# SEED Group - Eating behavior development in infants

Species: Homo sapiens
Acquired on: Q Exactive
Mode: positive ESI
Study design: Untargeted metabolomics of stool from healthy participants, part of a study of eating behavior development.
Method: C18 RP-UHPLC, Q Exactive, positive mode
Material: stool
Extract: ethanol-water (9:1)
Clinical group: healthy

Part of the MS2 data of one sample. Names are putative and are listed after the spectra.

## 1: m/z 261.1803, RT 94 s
70.0654 (176) [C4H8N+]
82.0652 (107) [C5H8N+]
84.0809 (999) [C5H10N+]
85.0842 (79)
86.0965 (74) [C5H12N+]
128.0706 (227) [C6H10NO2+]
129.1021 (226) [C6H13N2O+]
132.0807 (66) [C9H10N+]
142.0863 (90) [C7H12NO2+]
147.1127 (131) [C6H15N2O2+]
174.1124 (171) [C8H16NO3+ loss of C4H9NO]
188.0705 (228)
216.1238 (318) [C10H18NO4+ loss of C2H7N]
243.1703 (108) [C12H23N2O3+ loss of H2O]
## 2: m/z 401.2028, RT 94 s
70.0654 (999) [C4H8N+]
72.0810 (67) [C4H10N+]
73.0286 (31)
84.0808 (42) [C5H10N+]
86.0966 (155) [C5H12N+]
89.0597 (36)
116.0707 (82) [C5H10NO2+]
143.1179 (97) [C7H15N2O+]
173.0919 (60) [C7H13N2O3+]
187.1078 (462) [C8H15N2O3+]
187.1440 (124) [C9H19N2O2+]
217.1183 (164) [C9H17N2O4+]
229.1549 (118) [C11H21N2O3+]
231.0974 (554) [C9H15N2O5+]
## 3: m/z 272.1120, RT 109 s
70.0654 (409) [C4H8N+]
82.0652 (488) [C5H8N+]
84.9597 (357)
86.0964 (252) [C5H12N+]
108.0443 (200) [C6H6NO+]
124.0758 (164) [C7H10NO+]
126.0549 (999) [C6H8NO2+]
129.1021 (147)
150.0550 (745) [C8H8NO2+]
175.1191 (168)
192.9107 (362)
210.9212 (182)
220.9057 (149)
248.9003 (203)
## 4: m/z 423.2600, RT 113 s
70.0654 (999) [C4H8N+]
86.0965 (378) [C5H12N+]
98.0600 (133) [C5H8NO+]
116.0707 (134) [C5H10NO2+]
120.0806 (97) [C8H10N+]
126.0548 (147) [C6H8NO2+]
129.1023 (54) [C6H13N2O+]
136.0755 (107) [C8H10NO+]
183.1491 (437) [C10H19N2O+]
195.1128 (72) [C10H15N2O2+]
211.1439 (320) [C11H19N2O2+]
213.1234 (685) [C10H17N2O3+]
310.1753 (296) [C15H24N3O4+]
423.2616 (66) [C21H35N4O5+ precursor]
## 5: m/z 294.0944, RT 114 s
70.0654 (809) [C4H8N+]
72.0810 (323) [C4H10N+]
74.0603 (90) [C3H8NO+]
75.0555 (108)
84.0809 (496) [C5H10N+]
86.0965 (411) [C5H12N+]
100.0757 (117) [C5H10NO+]
129.1021 (285)
136.0758 (241) [C8H10NO+]
143.1179 (517)
171.1128 (155)
187.1077 (258)
252.1202 (112)
294.0943 (999) [C12H17NNaO6+ precursor]

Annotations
1 (261.1803): Tentative composition C12H25N2O4+.
2 (401.2028): Ion C17H29N4O7+, likely [M+H]+ of C17H28N4O7; structure open.
3 (272.1120): Ion C12H18NO6+, likely [M+H]+ of C12H17NO6; structure open. (p = 0.98)
4 (423.2600): Ion C21H35N4O5+, likely [M+H]+ of C21H34N4O5; structure open. (p = 0.99).
Chance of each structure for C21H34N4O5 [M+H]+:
CC(C)CC(N)C(=O)N1CCCC1C(=O)N1CCCC1C(=O)N1CCCC1C(=O)O (in silico) (12%)
CCC(C)C(N)C(=O)N1CCCC1C(=O)N1CCCC1C(=O)N1CCCC1C(=O)O (in silico) (9%)
not listed (79%)
5 (294.0944): Ion C12H17NNaO6+, likely [M+Na]+ of C12H17NO6; structure open. Another ion of the same compound would help confirm this.
